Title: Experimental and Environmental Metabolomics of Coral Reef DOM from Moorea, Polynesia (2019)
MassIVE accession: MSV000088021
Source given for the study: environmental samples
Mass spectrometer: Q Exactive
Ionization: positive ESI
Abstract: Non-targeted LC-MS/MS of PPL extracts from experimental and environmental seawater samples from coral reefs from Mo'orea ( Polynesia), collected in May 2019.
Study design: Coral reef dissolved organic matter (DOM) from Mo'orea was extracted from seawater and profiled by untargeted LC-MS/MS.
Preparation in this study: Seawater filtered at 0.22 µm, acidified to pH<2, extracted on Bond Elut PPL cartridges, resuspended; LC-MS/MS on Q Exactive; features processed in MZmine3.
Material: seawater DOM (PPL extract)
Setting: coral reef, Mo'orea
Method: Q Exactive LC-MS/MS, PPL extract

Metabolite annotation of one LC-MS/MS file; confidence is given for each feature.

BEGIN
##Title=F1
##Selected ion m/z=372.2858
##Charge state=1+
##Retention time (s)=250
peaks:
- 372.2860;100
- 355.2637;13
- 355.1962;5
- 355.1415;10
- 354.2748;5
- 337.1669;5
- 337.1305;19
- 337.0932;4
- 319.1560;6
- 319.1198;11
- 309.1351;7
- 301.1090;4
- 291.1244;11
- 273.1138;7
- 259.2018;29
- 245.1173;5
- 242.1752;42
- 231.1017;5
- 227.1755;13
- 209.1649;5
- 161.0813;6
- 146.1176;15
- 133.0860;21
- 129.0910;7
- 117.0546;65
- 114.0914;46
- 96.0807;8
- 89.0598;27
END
C19H38N3O4+; most likely C19H37N3O4 as [M+H]+. No structure assigned. Estimated probability 0.99.
Peaks: 96.0807: C6H10N+; 114.0914: C6H12NO+; 117.0546: C5H9O3+; 129.0910: C7H13O2+; 146.1176: C7H16NO2+; 161.0813: C7H13O4+; 209.1649: C12H21N2O+ (loss of C7H17NO3); 227.1755: C12H23N2O2+ (loss of C7H15NO2); 242.1752: C13H24NO3+ (loss of C6H14N2O); 259.2018: C13H27N2O3+ (loss of C6H11NO); 354.2748: C19H36N3O3+ (loss of H2O); 372.2860: precursor
Possible structures for C19H37N3O4 [M+H]+ (probability): COC(=O)CCCCCNC(=O)CCCCCNC(=O)CCCCCN (in silico): 16%; not listed: 84%

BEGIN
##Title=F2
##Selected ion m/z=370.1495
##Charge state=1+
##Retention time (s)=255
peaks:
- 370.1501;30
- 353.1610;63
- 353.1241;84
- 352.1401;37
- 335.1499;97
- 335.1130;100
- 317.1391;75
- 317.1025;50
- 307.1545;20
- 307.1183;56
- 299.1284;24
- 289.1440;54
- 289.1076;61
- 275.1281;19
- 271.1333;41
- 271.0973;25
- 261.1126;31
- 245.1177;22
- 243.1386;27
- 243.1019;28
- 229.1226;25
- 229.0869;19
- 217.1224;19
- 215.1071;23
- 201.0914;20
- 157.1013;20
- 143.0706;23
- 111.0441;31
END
Ion formula C17H24NO8+; adduct and structure open. Estimated probability 0.99.
Peaks: 111.0441: C6H7O2+; 143.0706: C7H11O3+; 157.1013: C12H13+; 201.0914: C13H13O2+ (loss of C4H11NO6); 215.1071: C14H15O2+ (loss of C3H9NO6); 217.1224: C14H17O2+ (loss of C3H7NO6); 229.0869: C14H13O3+ (loss of C3H11NO5); 229.1226: C15H17O2+ (loss of C2H7NO6); 243.1019: C15H15O3+ (loss of C2H9NO5); 243.1386: C16H19O2+ (loss of CH5NO6); 245.1177: C15H17O3+ (loss of C2H7NO5); 261.1126: C15H17O4+ (loss of C2H7NO4); 271.0973: C16H15O4+ (loss of CH9NO4); 275.1281: C16H19O4+ (loss of CH5NO4); 289.1076: C16H17O5+ (loss of CH7NO3); 307.1183: C16H19O6+ (loss of CH5NO2); 317.1025: C17H17O6+ (loss of 2 H2O + NH3); 335.1130: C17H19O7+ (loss of H2O + NH3); 352.1401: C17H22NO7+ (loss of H2O); 353.1241: C17H21O8+ (loss of NH3); 370.1501: precursor

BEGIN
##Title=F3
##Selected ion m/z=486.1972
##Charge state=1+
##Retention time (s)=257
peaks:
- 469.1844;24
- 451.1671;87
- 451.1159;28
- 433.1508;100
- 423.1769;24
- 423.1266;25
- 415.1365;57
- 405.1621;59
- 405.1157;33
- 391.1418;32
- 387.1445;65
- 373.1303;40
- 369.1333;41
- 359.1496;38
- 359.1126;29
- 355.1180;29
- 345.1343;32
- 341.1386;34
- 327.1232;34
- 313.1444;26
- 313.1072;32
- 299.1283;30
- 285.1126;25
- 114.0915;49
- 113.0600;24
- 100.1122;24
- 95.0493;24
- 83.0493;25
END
Ion formula C22H32NO11+; adduct and structure open. Estimated probability 1.00.
Peaks: 83.0493: C5H7O+; 95.0493: C6H7O+; 113.0600: C6H9O2+; 313.1444: C19H21O4+ (loss of C3H11NO7); 327.1232: C19H19O5+ (loss of C3H13NO6); 341.1386: C20H21O5+ (loss of C2H11NO6); 345.1343: C19H21O6+ (loss of C3H11NO5); 355.1180: C20H19O6+ (loss of C2H13NO5); 359.1126: C19H19O7+ (loss of C3H13NO4); 359.1496: C20H23O6+ (loss of C2H9NO5); 369.1333: C21H21O6+ (loss of CH11NO5); 387.1445: C21H23O7+ (loss of CH9NO4); 405.1621: C17H27NO10+•; 433.1508: C22H25O9+ (loss of 2 H2O + NH3)

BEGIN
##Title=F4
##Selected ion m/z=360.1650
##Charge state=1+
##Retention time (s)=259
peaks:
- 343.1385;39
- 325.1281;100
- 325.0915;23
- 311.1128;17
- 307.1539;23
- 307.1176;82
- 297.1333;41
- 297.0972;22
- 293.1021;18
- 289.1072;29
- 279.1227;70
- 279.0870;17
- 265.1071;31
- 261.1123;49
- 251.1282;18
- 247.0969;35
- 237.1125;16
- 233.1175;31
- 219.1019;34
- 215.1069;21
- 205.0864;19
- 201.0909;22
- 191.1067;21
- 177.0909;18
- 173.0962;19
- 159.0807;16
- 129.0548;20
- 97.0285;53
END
C16H26NO8+; most likely C16H22O8 as [M+NH4]+. No structure assigned. Estimated probability 0.99.
Peaks: 97.0285: C5H5O2+; 129.0548: C6H9O3+; 159.0807: C11H11O+; 173.0962: C12H13O+ (loss of C4H13NO7); 177.0909: C11H13O2+ (loss of C5H13NO6); 191.1067: C12H15O2+ (loss of C4H11NO6); 201.0909: C13H13O2+ (loss of C3H13NO6); 215.1069: C14H15O2+ (loss of C2H11NO6); 219.1019: C13H15O3+ (loss of C3H11NO5); 233.1175: C14H17O3+ (loss of C2H9NO5); 237.1125: C13H17O4+ (loss of C3H9NO4); 247.0969: C14H15O4+ (loss of C2H11NO4); 251.1282: C14H19O4+ (loss of C2H7NO4); 261.1123: C15H17O4+ (loss of CH9NO4); 265.1071: C14H17O5+ (loss of C2H9NO3); 279.0870: C14H15O6+ (loss of C2H11NO2); 279.1227: C15H19O5+ (loss of CH7NO3); 289.1072: C16H17O5+ (loss of H9NO3); 293.1021: C15H17O6+ (loss of CH9NO2); 297.0972: C14H17O7+ (loss of C2H9NO); 297.1333: C15H21O6+ (loss of CH5NO2); 307.1176: C16H19O6+ (loss of 2 H2O + NH3); 311.1128: C15H19O7+ (loss of CH7NO); 325.1281: C16H21O7+ (loss of H2O + NH3); 343.1385: C16H23O8+ (loss of NH3)

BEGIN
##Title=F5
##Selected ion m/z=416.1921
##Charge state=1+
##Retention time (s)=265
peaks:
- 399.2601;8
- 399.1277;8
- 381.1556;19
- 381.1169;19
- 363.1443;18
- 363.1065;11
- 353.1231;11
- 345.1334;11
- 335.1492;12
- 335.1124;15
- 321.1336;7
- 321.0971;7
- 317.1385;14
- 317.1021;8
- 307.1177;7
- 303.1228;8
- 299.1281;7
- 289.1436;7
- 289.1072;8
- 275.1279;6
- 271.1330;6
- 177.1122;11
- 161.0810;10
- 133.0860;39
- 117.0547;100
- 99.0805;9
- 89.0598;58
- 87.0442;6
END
Best ion formula, uncertain: C19H30NO9+. Estimated probability 0.56.
Peaks: 87.0442: C4H7O2+; 89.0598: C4H9O2+; 99.0805: C6H11O+; 117.0547: C5H9O3+; 133.0860: C6H13O3+; 161.0810: C7H13O4+; 177.1122: C8H17O4+; 271.1330: C17H19O3+ (loss of C2H11NO6); 275.1279: C16H19O4+ (loss of C3H11NO5); 289.1072: C16H17O5+ (loss of C3H13NO4); 289.1436: C17H21O4+ (loss of C2H9NO5); 299.1281: C18H19O4+ (loss of CH11NO5); 303.1228: C17H19O5+ (loss of C2H11NO4); 307.1177: C16H19O6+ (loss of C3H11NO3); 317.1021: C17H17O6+ (loss of C2H13NO3); 317.1385: C18H21O5+ (loss of CH9NO4); 321.0971: C16H17O7+ (loss of C3H13NO2); 321.1336: C17H21O6+ (loss of C2H9NO3); 335.1124: C17H19O7+ (loss of C2H11NO2); 335.1492: C18H23O6+ (loss of CH7NO3); 345.1334: C19H21O6+ (loss of H9NO3); 353.1231: C17H21O8+ (loss of C2H9NO); 363.1443: C19H23O7+ (loss of 2 H2O + NH3); 381.1556: C19H25O8+ (loss of H2O + NH3)
Possible structures for C19H26O9 [M+NH4]+ (probability): COC(=O)COCCOCCOCCOCCOC(=O)C(=O)c1ccccc1: 30%; not listed: 70%

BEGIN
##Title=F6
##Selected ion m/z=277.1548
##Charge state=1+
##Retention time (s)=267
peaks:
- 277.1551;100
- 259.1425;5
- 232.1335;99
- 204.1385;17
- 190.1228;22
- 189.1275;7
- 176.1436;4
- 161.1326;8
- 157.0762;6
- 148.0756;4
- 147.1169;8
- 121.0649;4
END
C15H21N2O3+; most likely C15H20N2O3 as [M+H]+. No structure assigned. Estimated probability 0.89.
Peaks: 121.0649: C8H9O+ (loss of C7H12N2O2); 147.1169: C11H15+ (loss of C4H6N2O3); 148.0756: C9H10NO+ (loss of C6H11NO2); 157.0762: C10H9N2+ (loss of C5H12O3); 161.1326: C12H17+ (loss of C3H4N2O3); 176.1436: C12H18N+ (loss of C3H3NO3); 189.1275: C13H17O+ (loss of C2H4N2O2); 190.1228: C12H16NO+ (loss of C3H5NO2); 204.1385: C13H18NO+ (loss of C2H3NO2); 232.1335: C14H18NO2+ (loss of CH3NO); 277.1551: precursor

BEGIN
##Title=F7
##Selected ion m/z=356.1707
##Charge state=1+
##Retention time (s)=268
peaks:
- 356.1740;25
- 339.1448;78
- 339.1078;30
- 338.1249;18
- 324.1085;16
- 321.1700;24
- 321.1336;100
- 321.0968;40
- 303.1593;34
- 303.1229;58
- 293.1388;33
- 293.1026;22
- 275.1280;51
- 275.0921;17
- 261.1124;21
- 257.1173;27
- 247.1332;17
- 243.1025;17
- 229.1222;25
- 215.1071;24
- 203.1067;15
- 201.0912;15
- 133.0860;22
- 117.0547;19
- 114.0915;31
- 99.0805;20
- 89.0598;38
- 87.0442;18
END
Ion formula C17H26NO7+; adduct and structure open. Estimated probability 1.00.
Peaks: 87.0442: C4H7O2+; 89.0598: C4H9O2+; 99.0805: C6H11O+; 117.0547: C5H9O3+; 133.0860: C6H13O3+; 203.1067: C13H15O2+ (loss of C4H11NO5); 215.1071: C14H15O2+ (loss of C3H11NO5); 229.1222: C15H17O2+ (loss of C2H9NO5); 243.1025: C15H15O3+ (loss of C2H11NO4); 247.1332: C15H19O3+ (loss of C2H7NO4); 257.1173: C16H17O3+ (loss of CH9NO4); 261.1124: C15H17O4+ (loss of C2H9NO3); 275.0921: C15H15O5+ (loss of C2H11NO2); 275.1280: C16H19O4+ (loss of CH7NO3); 293.1026: C15H17O6+ (loss of C2H9NO); 293.1388: C16H21O5+ (loss of CH5NO2); 303.1229: C17H19O5+ (loss of 2 H2O + NH3); 321.1336: C17H21O6+ (loss of H2O + NH3); 339.1448: C17H23O7+ (loss of NH3); 356.1740: precursor

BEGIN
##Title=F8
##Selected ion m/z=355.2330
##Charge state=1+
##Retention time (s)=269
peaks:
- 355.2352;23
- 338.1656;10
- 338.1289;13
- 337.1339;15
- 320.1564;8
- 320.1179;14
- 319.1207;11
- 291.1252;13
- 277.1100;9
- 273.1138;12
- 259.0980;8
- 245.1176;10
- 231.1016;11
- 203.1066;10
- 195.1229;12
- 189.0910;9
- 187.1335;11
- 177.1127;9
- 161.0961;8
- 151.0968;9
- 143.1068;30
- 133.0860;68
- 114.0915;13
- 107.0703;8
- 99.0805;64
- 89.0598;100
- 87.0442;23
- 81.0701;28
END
C16H35O8+; most likely C16H34O8 as [M+H]+. No structure assigned. Estimated probability 0.96.
Peaks: 81.0701: C6H9+; 87.0442: C4H7O2+; 89.0598: C4H9O2+; 99.0805: C6H11O+; 107.0703: C4H11O3+; 133.0860: C6H13O3+; 143.1068: C8H15O2+; 151.0968: C6H15O4+; 161.0961: C11H13O+ (loss of C5H22O7); 177.1127: C8H17O4+ (loss of C8H18O4); 187.1335: C10H19O3+ (loss of C6H16O5); 189.0910: C12H13O2+ (loss of C4H22O6); 195.1229: C8H19O5+ (loss of C8H16O3); 355.2352: precursor

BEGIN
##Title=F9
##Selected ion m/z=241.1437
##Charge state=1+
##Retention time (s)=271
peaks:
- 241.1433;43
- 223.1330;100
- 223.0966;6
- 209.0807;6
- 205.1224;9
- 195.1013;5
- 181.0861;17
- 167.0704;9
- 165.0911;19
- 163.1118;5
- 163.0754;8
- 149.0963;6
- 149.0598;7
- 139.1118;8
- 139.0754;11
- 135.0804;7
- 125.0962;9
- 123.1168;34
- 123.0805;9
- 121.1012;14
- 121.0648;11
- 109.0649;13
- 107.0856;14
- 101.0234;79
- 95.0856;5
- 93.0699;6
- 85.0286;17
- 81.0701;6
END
C13H21O4+; most likely C13H20O4 as [M+H]+. No structure assigned. Estimated probability 0.95.
Peaks: 81.0701: C6H9+ (loss of C7H12O4); 85.0286: C4H5O2+ (loss of C9H16O2); 93.0699: C7H9+ (loss of C6H12O4); 95.0856: C7H11+ (loss of C6H10O4); 101.0234: C4H5O3+ (loss of C9H16O); 107.0856: C8H11+ (loss of C5H10O4); 109.0649: C7H9O+ (loss of C6H12O3); 121.0648: C8H9O+ (loss of C5H12O3); 121.1012: C9H13+ (loss of C4H8O4); 123.0805: C8H11O+ (loss of C5H10O3); 123.1168: C9H15+ (loss of C4H6O4); 125.0962: C8H13O+ (loss of C5H8O3); 135.0804: C9H11O+ (loss of C4H10O3); 139.0754: C8H11O2+ (loss of C5H10O2); 139.1118: C9H15O+ (loss of C4H6O3); 149.0963: C10H13O+ (loss of C3H8O3); 163.0754: C10H11O2+ (loss of C3H10O2); 163.1118: C11H15O+ (loss of C2H6O3); 165.0911: C10H13O2+ (loss of C3H8O2); 167.0704: C9H11O3+ (loss of C4H10O); 181.0861: C10H13O3+ (loss of C3H8O); 195.1013: C11H15O3+ (loss of C2H6O); 205.1224: C13H17O2+ (loss of 2 H2O); 223.1330: C13H19O3+ (loss of H2O); 241.1433: precursor

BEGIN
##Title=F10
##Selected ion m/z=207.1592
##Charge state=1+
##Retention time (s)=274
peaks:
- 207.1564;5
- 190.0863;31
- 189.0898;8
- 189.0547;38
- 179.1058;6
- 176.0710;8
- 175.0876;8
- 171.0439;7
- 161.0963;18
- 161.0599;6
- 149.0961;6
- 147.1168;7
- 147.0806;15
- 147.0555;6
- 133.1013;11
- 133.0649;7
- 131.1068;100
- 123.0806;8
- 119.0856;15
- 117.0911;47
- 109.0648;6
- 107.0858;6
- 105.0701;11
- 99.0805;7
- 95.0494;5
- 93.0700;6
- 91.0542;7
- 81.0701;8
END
C10H23O4+; most likely C10H22O4 as [M+H]+. No structure assigned. Estimated probability 0.96.
Peaks: 81.0701: C6H9+ (loss of C4H14O4); 91.0542: C7H7+ (loss of C3H16O4); 93.0700: C7H9+ (loss of C3H14O4); 95.0494: C6H7O+ (loss of C4H16O3); 99.0805: C6H11O+ (loss of C4H12O3); 105.0701: C8H9+ (loss of C2H14O4); 107.0858: C8H11+ (loss of C2H12O4); 109.0648: C7H9O+ (loss of C3H14O3); 117.0911: C6H13O2+ (loss of C4H10O2); 119.0856: C9H11+ (loss of CH12O4); 123.0806: C8H11O+ (loss of C2H12O3); 131.1068: C7H15O2+ (loss of C3H8O2)

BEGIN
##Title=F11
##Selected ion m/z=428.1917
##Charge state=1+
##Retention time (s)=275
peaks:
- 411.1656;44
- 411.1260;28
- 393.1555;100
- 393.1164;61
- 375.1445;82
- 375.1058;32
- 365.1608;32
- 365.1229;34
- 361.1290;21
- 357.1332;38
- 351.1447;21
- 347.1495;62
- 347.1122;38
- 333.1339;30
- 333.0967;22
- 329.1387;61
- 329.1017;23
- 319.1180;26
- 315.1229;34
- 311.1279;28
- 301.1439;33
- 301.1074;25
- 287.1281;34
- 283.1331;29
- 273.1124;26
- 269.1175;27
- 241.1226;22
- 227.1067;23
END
C20H30NO9+; most likely C20H26O9 as [M+NH4]+. No structure assigned. Estimated probability 0.98.
Peaks: 227.1067: C15H15O2+; 269.1175: C17H17O3+ (loss of C3H13NO6); 283.1331: C18H19O3+ (loss of C2H11NO6); 287.1281: C17H19O4+ (loss of C3H11NO5); 301.1074: C17H17O5+ (loss of C3H13NO4); 301.1439: C18H21O4+ (loss of C2H9NO5); 311.1279: C19H19O4+ (loss of CH11NO5); 315.1229: C18H19O5+ (loss of C2H11NO4); 319.1180: C17H19O6+ (loss of C3H11NO3); 329.1017: C18H17O6+ (loss of C2H13NO3); 329.1387: C19H21O5+ (loss of CH9NO4); 333.0967: C17H17O7+ (loss of C3H13NO2); 333.1339: C18H21O6+ (loss of C2H9NO3); 347.1122: C18H19O7+ (loss of C2H11NO2); 347.1495: C19H23O6+ (loss of CH7NO3); 351.1447: C18H23O7+ (loss of C2H7NO2); 357.1332: C20H21O6+ (loss of H9NO3); 361.1290: C19H21O7+ (loss of CH9NO2); 365.1229: C18H21O8+ (loss of C2H9NO); 365.1608: C19H25O7+ (loss of CH5NO2); 375.1445: C20H23O7+ (loss of 2 H2O + NH3); 393.1555: C20H25O8+ (loss of H2O + NH3); 411.1656: C20H27O9+ (loss of NH3)

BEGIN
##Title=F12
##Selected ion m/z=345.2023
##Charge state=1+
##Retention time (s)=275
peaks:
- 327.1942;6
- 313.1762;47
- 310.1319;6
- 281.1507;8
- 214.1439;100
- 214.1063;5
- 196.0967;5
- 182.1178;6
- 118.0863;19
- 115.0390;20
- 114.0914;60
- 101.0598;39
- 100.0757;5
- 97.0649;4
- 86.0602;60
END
Ion formula C16H29N2O6+; adduct and structure open. Estimated probability 1.00.
Peaks: 86.0602: C4H8NO+; 97.0649: C6H9O+; 100.0757: C5H10NO+; 101.0598: C5H9O2+; 114.0914: C6H12NO+; 115.0390: C5H7O3+; 118.0863: C5H12NO2+; 182.1178: C10H16NO2+ (loss of C6H13NO4); 196.0967: C10H14NO3+ (loss of C6H15NO3); 214.1439: C11H20NO3+ (loss of C5H9NO3); 281.1507: C14H21N2O4+ (loss of C2H8O2); 313.1762: C15H25N2O5+ (loss of CH4O)

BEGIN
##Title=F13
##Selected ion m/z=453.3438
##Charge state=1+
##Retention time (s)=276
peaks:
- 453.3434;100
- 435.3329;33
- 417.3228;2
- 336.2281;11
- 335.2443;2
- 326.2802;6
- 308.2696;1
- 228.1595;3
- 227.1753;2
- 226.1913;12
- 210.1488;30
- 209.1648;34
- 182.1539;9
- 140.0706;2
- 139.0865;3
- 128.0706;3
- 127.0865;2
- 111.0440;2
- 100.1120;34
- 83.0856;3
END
Ion formula C24H45N4O4+; adduct and structure open. Class: Lactams. Estimated probability 1.00.
Peaks: 83.0856: C6H11+; 100.1120: C6H14N+; 111.0440: C6H7O2+; 127.0865: C6H11N2O+; 128.0706: C6H10NO2+; 139.0865: C7H11N2O+; 140.0706: C7H10NO2+; 182.1539: C11H20NO+; 209.1648: C12H21N2O+; 210.1488: C12H20NO2+; 226.1913: C12H24N3O+; 227.1753: C12H23N2O2+; 228.1595: C12H22NO3+; 308.2696: C18H34N3O+ (loss of C6H11NO3); 326.2802: C18H36N3O2+ (loss of C6H9NO2); 335.2443: C18H31N4O2+ (loss of C6H14O2); 336.2281: C18H30N3O3+ (loss of C6H15NO); 417.3228: C24H41N4O2+ (loss of 2 H2O); 435.3329: C24H43N4O3+ (loss of H2O); 453.3434: precursor

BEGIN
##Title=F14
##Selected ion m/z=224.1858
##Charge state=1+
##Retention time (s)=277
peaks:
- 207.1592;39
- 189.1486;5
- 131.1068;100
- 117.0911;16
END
C10H26NO4+; most likely C10H22O4 as [M+NH4]+. No structure assigned. Class: Organooxygen compounds. Estimated probability 0.98.
Peaks: 117.0911: C6H13O2+ (loss of C4H13NO2); 131.1068: C7H15O2+ (loss of C3H11NO2); 189.1486: C10H21O3+ (loss of H2O + NH3); 207.1592: C10H23O4+ (loss of NH3)
Possible structures for C10H22O4 [M+NH4]+ (probability): COCC(C)OCC(C)OCC(C)O: 8%; 3-[3-(3-methoxypropoxy)propoxy]propan-1-ol, COCCCOCCCOCCCO: 7%; 1-[1-(2-methoxypropoxy)propan-2-yloxy]propan-2-ol, COC(C)COCC(C)OCC(C)O: 7%; 1-[2-(2-methoxypropoxy)propoxy]propan-2-ol, COC(C)COC(C)COCC(C)O: 3%; not listed: 75%

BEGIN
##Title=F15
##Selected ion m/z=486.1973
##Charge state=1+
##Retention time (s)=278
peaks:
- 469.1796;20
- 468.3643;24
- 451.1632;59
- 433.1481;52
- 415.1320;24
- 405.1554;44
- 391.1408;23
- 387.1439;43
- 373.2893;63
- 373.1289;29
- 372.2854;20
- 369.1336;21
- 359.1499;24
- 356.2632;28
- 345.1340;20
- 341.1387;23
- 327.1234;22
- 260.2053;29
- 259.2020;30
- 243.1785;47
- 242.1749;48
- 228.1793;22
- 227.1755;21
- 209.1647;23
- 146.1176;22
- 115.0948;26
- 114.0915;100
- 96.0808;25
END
Ion formula C22H32NO11+; adduct and structure open. Estimated probability 0.98.
Peaks: 242.1749: C13H24NO3+; 327.1234: C19H19O5+ (loss of C3H13NO6); 341.1387: C20H21O5+ (loss of C2H11NO6); 345.1340: C19H21O6+ (loss of C3H11NO5); 359.1499: C20H23O6+ (loss of C2H9NO5); 369.1336: C21H21O6+ (loss of CH11NO5); 373.1289: C20H21O7+ (loss of C2H11NO4); 387.1439: C21H23O7+ (loss of CH9NO4); 391.1408: C20H23O8+ (loss of C2H9NO3); 405.1554: C21H25O8+ (loss of CH7NO3); 433.1481: C22H25O9+ (loss of 2 H2O + NH3)

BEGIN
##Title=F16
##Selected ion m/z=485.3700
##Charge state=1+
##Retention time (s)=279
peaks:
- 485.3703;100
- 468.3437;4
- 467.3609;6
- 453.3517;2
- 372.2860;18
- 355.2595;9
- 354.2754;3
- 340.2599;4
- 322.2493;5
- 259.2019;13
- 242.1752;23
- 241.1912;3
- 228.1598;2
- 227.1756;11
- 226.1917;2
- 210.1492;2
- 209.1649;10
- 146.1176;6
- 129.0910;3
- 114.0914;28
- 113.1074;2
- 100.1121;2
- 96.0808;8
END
C25H49N4O5+; most likely C25H48N4O5 as [M+H]+. No structure assigned. Estimated probability 1.00.
Peaks: 96.0808: C6H10N+; 100.1121: C6H14N+; 113.1074: C6H13N2+; 114.0914: C6H12NO+; 129.0910: C7H13O2+; 146.1176: C7H16NO2+; 209.1649: C12H21N2O+; 210.1492: C12H20NO2+; 226.1917: C12H24N3O+; 227.1756: C12H23N2O2+; 228.1598: C12H22NO3+; 241.1912: C13H25N2O2+; 242.1752: C13H24NO3+; 259.2019: C13H27N2O3+; 322.2493: C18H32N3O2+ (loss of C7H17NO3); 340.2599: C18H34N3O3+ (loss of C7H15NO2); 354.2754: C19H36N3O3+ (loss of C6H13NO2); 355.2595: C19H35N2O4+ (loss of C6H14N2O); 372.2860: C19H38N3O4+ (loss of C6H11NO); 467.3609: C25H47N4O4+ (loss of H2O); 468.3437: C25H46N3O5+ (loss of NH3); 485.3703: precursor
Possible structures for C25H48N4O5 [M+H]+ (probability): COC(=O)CCCCCNC(=O)CCCCCNC(=O)CCCCCNC(=O)CCCCCN (in silico): 21%; not listed: 79%

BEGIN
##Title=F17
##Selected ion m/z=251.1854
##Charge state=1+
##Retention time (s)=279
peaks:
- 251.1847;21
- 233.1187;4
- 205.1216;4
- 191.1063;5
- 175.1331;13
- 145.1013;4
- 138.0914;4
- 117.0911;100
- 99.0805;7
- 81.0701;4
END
C12H27O5+; most likely C12H26O5 as [M+H]+. No structure assigned. Class: Organooxygen compounds. Estimated probability 0.99.
Peaks: 81.0701: C6H9+ (loss of C6H18O5); 99.0805: C6H11O+ (loss of C6H16O4); 117.0911: C6H13O2+ (loss of C6H14O3); 175.1331: C9H19O3+ (loss of C3H8O2); 251.1847: precursor

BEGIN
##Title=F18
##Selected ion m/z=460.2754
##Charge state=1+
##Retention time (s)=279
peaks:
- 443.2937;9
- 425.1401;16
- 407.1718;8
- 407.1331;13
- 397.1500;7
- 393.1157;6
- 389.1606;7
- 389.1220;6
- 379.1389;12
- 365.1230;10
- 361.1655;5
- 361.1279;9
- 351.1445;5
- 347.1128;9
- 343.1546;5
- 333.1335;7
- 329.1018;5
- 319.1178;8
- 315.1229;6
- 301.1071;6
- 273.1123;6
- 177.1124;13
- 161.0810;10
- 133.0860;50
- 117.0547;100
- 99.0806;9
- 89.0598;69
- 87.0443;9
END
C19H42NO11+; most likely C19H38O11 as [M+NH4]+. No structure assigned. Estimated probability 0.98.
Peaks: 87.0443: C4H7O2+; 89.0598: C4H9O2+; 99.0806: C6H11O+; 117.0547: C5H9O3+; 133.0860: C6H13O3+; 161.0810: C7H13O4+; 177.1124: C8H17O4+
Possible structures for C19H38O11 [M+NH4]+ (probability): COC(=O)COCCOCCOCCOCCOCCOCCOCCOCCO: 23%; O=C(O)CCOCCOCCOCCOCCOCCOCCOCCOCCO: 7%; not listed: 70%

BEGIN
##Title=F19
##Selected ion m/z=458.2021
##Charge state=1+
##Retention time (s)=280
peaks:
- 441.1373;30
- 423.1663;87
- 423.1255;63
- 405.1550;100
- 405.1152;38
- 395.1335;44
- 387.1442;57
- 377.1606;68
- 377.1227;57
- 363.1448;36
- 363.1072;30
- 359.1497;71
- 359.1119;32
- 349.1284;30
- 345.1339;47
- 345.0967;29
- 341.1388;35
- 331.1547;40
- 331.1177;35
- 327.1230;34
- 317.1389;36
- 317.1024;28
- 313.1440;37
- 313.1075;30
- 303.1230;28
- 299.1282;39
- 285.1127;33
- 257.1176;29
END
C21H32NO10+; most likely C21H28O10 as [M+NH4]+. No structure assigned. Estimated probability 0.98.
Peaks: 299.1282: C18H19O4+ (loss of C3H13NO6); 313.1075: C18H17O5+ (loss of C3H15NO5); 313.1440: C19H21O4+ (loss of C2H11NO6); 317.1389: C18H21O5+ (loss of C3H11NO5); 327.1230: C19H19O5+ (loss of C2H13NO5); 331.1177: C18H19O6+ (loss of C3H13NO4); 331.1547: C19H23O5+ (loss of C2H9NO5); 341.1388: C20H21O5+ (loss of CH11NO5); 345.0967: C18H17O7+ (loss of C3H15NO3); 345.1339: C19H21O6+ (loss of C2H11NO4); 349.1284: C18H21O7+ (loss of C3H11NO3); 359.1119: C19H19O7+ (loss of C2H13NO3); 359.1497: C20H23O6+ (loss of CH9NO4); 363.1072: C18H19O8+ (loss of C3H13NO2); 363.1448: C19H23O7+ (loss of C2H9NO3); 377.1227: C19H21O8+ (loss of C2H11NO2); 377.1606: C20H25O7+ (loss of CH7NO3); 387.1442: C21H23O7+ (loss of H9NO3); 395.1335: C19H23O9+ (loss of C2H9NO); 405.1550: C21H25O8+ (loss of 2 H2O + NH3); 423.1663: C21H27O9+ (loss of H2O + NH3)

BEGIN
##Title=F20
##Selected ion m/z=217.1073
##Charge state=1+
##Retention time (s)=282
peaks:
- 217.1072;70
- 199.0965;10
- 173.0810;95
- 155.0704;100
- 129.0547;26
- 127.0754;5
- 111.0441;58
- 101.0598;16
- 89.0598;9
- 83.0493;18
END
Ion formula C10H17O5+; adduct and structure open. Estimated probability 0.99.
Peaks: 83.0493: C5H7O+ (loss of C5H10O4); 89.0598: C4H9O2+ (loss of C6H8O3); 101.0598: C5H9O2+ (loss of C5H8O3); 111.0441: C6H7O2+ (loss of C4H10O3); 127.0754: C7H11O2+ (loss of C3H6O3); 129.0547: C6H9O3+ (loss of C4H8O2); 155.0704: C8H11O3+ (loss of C2H6O2); 173.0810: C8H13O4+ (loss of C2H4O); 199.0965: C10H15O4+ (loss of H2O); 217.1072: precursor
